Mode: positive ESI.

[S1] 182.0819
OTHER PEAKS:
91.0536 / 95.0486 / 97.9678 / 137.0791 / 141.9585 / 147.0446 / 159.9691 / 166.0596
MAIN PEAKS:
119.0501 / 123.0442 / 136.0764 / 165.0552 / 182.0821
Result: Composition C9H12NO3+; not identified further. Likely class: Carboxylic acids and derivatives. Estimated probability 1.00. Observed at 34 s.

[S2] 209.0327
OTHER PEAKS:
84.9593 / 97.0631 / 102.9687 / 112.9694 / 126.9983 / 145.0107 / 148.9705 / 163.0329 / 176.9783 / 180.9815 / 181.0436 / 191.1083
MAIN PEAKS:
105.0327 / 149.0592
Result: Unknown. Observed at 135 s.

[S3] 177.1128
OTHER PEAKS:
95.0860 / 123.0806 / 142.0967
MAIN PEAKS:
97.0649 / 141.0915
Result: Likely formula C8H16O4 ([M+H]+, ion C8H17O4+). Estimated probability 0.93. Observed at 153 s.
Structure candidates for C8H16O4 [M+H]+, most likely first: CC(O)C1(O)CCC(O)OC1C (in silico) 0.18; 2,3-Dihydropyrenophorolic acid, CC(O)CCC(O)CCC(=O)O 0.04; none of these 0.78

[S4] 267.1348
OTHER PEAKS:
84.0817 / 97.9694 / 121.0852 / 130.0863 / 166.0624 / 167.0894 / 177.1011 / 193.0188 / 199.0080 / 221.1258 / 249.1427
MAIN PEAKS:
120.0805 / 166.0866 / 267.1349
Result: Likely formula C13H18N2O4 ([M+H]+, ion C13H19N2O4+). Likely class: Carboxylic acids and derivatives. Estimated probability 0.97. Observed at 154 s.
Structure candidates for C13H18N2O4 [M+H]+, most likely first: H-Thr-Phe-OH, CC(O)C(N)C(=O)NC(Cc1ccccc1)C(=O)O 0.14; 2-(2-hydroxypropylcarbamoylamino)-3-phenylpropanoic acid, CC(O)CNC(=O)NC(Cc1ccccc1)C(=O)O 0.03; none of these 0.83

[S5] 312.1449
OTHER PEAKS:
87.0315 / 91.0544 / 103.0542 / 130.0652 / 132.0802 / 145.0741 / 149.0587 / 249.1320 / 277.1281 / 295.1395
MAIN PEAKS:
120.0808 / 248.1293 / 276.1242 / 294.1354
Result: Likely formula C15H21NO6 ([M+H]+, ion C15H22NO6+). Estimated probability 0.98. Observed at 154 s.
Structure candidates for C15H21NO6 [M+H]+, most likely first: CC1OC(O)(CNC(Cc2ccccc2)C(=O)O)C(O)C1O (in silico) 0.13; none of these 0.87

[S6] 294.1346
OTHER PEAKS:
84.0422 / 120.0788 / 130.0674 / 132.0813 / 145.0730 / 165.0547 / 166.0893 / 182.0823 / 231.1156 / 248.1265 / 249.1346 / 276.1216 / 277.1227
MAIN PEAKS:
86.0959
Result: Composition C15H20NO5+; not identified further. Likely class: Carboxylic acids and derivatives. Estimated probability 0.95. Observed at 156 s.

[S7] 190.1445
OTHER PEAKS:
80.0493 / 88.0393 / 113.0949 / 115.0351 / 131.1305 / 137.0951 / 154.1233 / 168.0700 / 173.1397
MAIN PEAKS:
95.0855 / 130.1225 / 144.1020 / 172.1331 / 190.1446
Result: Composition C9H20NO3+; not identified further. Estimated probability 0.97. Observed at 162 s.

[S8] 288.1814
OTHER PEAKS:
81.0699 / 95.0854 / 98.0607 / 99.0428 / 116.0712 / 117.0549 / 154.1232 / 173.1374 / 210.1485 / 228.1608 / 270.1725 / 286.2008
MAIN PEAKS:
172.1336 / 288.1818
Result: Composition C14H26NO5+; not identified further. Estimated probability 0.99. Observed at 173 s.

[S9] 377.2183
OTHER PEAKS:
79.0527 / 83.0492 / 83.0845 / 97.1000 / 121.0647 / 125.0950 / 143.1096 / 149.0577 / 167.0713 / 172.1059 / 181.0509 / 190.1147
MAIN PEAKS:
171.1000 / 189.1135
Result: Composition C18H33O8+; not identified further. Likely class: Fatty Acyls. Another ion of the same compound would help confirm this. Estimated probability 0.96. Observed at 180 s.

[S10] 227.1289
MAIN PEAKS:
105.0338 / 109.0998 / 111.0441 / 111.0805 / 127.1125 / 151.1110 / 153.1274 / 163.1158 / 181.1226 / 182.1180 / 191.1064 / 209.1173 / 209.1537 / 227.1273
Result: Composition C12H19O4+; not identified further. Estimated probability 0.99. Observed at 184 s.

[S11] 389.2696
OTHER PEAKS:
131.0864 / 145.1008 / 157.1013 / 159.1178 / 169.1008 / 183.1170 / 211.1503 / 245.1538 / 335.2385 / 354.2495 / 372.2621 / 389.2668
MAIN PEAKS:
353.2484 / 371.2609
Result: Composition C24H37O4+; not identified further. Likely class: Steroids and steroid derivatives. Estimated probability 1.00. Observed at 191 s.
Structure candidates, most likely first: 3beta-Hydroxy-11-oxo-5beta-chol-8-en-24-oic Acid, CC(CCC(=O)O)C1CCC2C3=C(C(=O)CC21C)C1(C)CCC(O)CC1CC3 as [M+H]+ 0.04; 3,12-Diketocholanic acid, CC(CCC(=O)O)C1CCC2C3CCC4CC(=O)CCC4(C)C3CC(=O)C12C as [M+H]+ 0.04; 3beta,7alpha,12alpha-Trihydroxychol-5-en-24-oic Acid, CC(CCC(=O)O)C1CCC2C3C(O)C=C4CC(O)CCC4(C)C3CC(O)C12C as [M+H-H2O]+ 0.03; none of these 0.89

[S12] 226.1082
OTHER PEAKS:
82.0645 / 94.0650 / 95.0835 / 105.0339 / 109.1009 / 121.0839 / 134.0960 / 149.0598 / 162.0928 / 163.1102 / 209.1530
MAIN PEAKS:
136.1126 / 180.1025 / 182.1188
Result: Composition C11H16NO4+; not identified further. Estimated probability 0.99. Observed at 194 s.

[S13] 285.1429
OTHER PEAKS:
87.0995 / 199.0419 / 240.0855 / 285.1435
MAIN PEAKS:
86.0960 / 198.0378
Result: C17H20N2S, seen as [M+H]+; assigned to Promethazine, CC(CN1c2ccccc2Sc2ccccc21)N(C)C. Estimated probability 0.92. Observed at 195 s.
Structure candidates for C17H20N2S [M+H]+, most likely first: Promethazine, CC(CN1c2ccccc2Sc2ccccc21)N(C)C 0.92; Isopromethazine, CC(CN(C)C)N1c2ccccc2Sc2ccccc21 0.03; none of these 0.05

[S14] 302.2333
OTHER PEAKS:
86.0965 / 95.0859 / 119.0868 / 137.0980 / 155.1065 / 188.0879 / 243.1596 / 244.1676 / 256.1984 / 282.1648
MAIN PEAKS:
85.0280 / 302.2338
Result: Composition C16H32NO4+; not identified further. Estimated probability 0.98. Observed at 195 s.

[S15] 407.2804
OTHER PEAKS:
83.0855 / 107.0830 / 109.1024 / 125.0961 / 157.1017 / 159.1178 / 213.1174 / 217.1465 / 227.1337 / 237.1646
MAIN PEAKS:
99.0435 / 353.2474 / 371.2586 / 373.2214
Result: Composition C24H39O5+; not identified further. Likely class: Steroids and steroid derivatives. Estimated probability 1.00. Observed at 200 s.
Structure candidates for C24H38O5 [M+H]+, most likely first: 7-Ketodeoxycholic acid, CC(CCC(=O)O)C1CCC2C3C(=O)CC4CC(O)CCC4(C)C3CC(O)C12C 0.07; 3alpha,9alpha-Dihydroxy-11-oxo-5beta-cholan-24-oic Acid, CC(CCC(=O)O)C1CCC2C3CCC4CC(O)CCC4(C)C3(O)C(=O)CC12C 0.04; 3beta,7alpha,12alpha-Trihydroxychol-5-en-24-oic Acid, CC(CCC(=O)O)C1CCC2C3C(O)C=C4CC(O)CCC4(C)C3CC(O)C12C 0.04; 3-alpha-7-beta-12-keto, CC(CCC(=O)O)C1CCC2C3C(O)CC4CC(O)CCC4(C)C3CC(=O)C12C 0.04; 3alpha,12beta-Dihydroxy-11-oxo-5beta-cholan-24-oic Acid, CC(CCC(=O)O)C1CCC2C3CCC4CC(O)CCC4(C)C3C(=O)C(O)C12C 0.03; none of these 0.78

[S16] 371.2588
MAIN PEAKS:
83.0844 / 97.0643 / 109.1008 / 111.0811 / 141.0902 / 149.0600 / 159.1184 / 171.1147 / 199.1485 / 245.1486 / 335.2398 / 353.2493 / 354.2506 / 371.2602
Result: Composition C24H35O3+; not identified further. Estimated probability 0.97. Observed at 201 s.

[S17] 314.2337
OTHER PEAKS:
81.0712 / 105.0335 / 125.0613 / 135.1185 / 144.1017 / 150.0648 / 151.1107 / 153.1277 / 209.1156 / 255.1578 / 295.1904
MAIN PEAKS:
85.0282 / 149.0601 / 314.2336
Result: Composition C17H32NO4+; not identified further. Likely class: Fatty Acyls. Estimated probability 0.99. Observed at 205 s.

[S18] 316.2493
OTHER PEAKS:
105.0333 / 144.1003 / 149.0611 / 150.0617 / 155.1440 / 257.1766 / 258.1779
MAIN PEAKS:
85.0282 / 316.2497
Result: Composition C17H34NO4+; not identified further. Likely class: Fatty Acyls. Estimated probability 1.00. Observed at 217 s.

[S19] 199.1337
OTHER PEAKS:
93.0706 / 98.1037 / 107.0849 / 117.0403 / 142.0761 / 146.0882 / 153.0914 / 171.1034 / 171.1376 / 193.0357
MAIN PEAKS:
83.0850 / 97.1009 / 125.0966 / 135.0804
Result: Composition C11H19O3+; not identified further. Estimated probability 1.00. Observed at 220 s.
Structure candidates for C11H20O4 [M+H-H2O]+, most likely first: azelaic acid monoethyl ester, CCOC(=O)CCCCCCCC(=O)O 0.30; none of these 0.70

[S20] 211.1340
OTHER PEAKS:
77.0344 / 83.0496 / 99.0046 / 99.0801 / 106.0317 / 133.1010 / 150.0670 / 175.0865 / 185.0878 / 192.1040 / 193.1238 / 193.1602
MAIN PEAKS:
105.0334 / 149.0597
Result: Composition C12H19O3+; not identified further. Estimated probability 0.95. Observed at 226 s.

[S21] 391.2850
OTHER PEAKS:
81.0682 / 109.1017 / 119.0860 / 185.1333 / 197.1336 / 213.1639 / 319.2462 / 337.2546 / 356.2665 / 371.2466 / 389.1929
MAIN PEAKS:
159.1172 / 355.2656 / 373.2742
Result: Composition C24H39O4+; not identified further. Likely class: Steroids and steroid derivatives. Estimated probability 1.00. Observed at 228 s.
Structure candidates for C24H38O4 [M+H]+, most likely first: 3a,7k-chenodeoxy-cholic-acid, CC(CCC(=O)O)C1CCC2C3C(=O)CC4CC(O)CCC4(C)C3CCC12C 0.07; 3beta-Hydroxy-11-oxo-5beta-cholan-24-oic Acid, CC(CCC(=O)O)C1CCC2C3CCC4CC(O)CCC4(C)C3C(=O)CC12C 0.07; 7alpha-hydroxy-3-oxo-5beta-cholan-24-oate, CC(CCC(=O)O)C1CCC2C3C(O)CC4CC(=O)CCC4(C)C3CCC12C 0.04; none of these 0.82

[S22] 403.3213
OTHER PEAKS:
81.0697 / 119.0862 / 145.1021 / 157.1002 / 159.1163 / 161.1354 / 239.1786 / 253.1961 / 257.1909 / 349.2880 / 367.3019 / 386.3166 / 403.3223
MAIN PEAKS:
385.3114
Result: Composition C26H43O3+; not identified further. Likely class: Steroids and steroid derivatives. Estimated probability 1.00. Observed at 229 s.

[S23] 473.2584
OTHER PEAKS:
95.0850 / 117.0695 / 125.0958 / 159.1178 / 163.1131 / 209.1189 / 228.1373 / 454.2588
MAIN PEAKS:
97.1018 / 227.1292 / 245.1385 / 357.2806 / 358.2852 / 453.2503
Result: Likely formula C24H40O7S ([M+H]+, ion C24H41O7S+). Likely class: Steroids and steroid derivatives. Estimated probability 0.91. Observed at 240 s.

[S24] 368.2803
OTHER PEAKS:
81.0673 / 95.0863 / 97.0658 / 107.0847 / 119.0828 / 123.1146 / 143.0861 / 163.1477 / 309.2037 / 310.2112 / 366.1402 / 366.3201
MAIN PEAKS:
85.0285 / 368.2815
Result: Composition C21H38NO4+; not identified further. Likely class: Fatty Acyls. Estimated probability 0.98. Observed at 249 s.

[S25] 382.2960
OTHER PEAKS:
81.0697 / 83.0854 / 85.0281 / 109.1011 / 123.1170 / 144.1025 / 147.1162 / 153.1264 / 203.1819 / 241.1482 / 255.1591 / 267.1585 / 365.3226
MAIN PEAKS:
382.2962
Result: Lipid: CAR 15:2 (C22H39NO4, [M+H]+). Observed at 251 s.

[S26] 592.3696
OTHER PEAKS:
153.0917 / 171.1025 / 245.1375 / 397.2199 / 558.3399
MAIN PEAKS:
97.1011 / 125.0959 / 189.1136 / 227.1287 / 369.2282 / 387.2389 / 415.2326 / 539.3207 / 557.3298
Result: Likely formula C29H50O11 ([M+NH4]+, ion C29H54NO11+). Estimated probability 0.97. Observed at 263 s.

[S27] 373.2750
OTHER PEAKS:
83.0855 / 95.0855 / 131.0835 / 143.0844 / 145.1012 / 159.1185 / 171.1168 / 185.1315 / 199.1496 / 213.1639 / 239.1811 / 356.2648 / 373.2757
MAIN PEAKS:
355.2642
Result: Composition C24H37O3+; not identified further. Likely class: Steroids and steroid derivatives. Estimated probability 1.00. Observed at 270 s.

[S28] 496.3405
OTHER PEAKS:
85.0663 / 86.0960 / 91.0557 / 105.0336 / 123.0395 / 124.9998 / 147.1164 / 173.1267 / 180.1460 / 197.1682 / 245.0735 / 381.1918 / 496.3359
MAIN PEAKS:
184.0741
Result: Composition C24H51NO7P+; not identified further. Likely class: Glycerophospholipids. Estimated probability 0.99. Observed at 305 s.

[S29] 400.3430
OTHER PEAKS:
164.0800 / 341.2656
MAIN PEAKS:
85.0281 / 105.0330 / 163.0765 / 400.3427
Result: Composition C23H46NO4+; not identified further. Likely class: Fatty Acyls. Estimated probability 0.99. Observed at 324 s.

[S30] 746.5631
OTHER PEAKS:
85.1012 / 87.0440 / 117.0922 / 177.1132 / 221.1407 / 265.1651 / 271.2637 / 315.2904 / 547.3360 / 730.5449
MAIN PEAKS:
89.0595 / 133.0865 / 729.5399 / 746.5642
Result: Composition C37H80NO13+; not identified further. Likely class: Organooxygen compounds. Estimated probability 0.96. Observed at 357 s.

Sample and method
Sample origin: Homo sapiens
Instrument: maXis
Study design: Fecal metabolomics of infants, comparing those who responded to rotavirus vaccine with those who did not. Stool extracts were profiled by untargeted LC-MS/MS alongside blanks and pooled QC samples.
Treatment: antibiotic use: <1 week
Extract: 90% ethanol
Clinical group: rotavirus vaccine responder
Material: stool
Cesarean delivery: No
Title: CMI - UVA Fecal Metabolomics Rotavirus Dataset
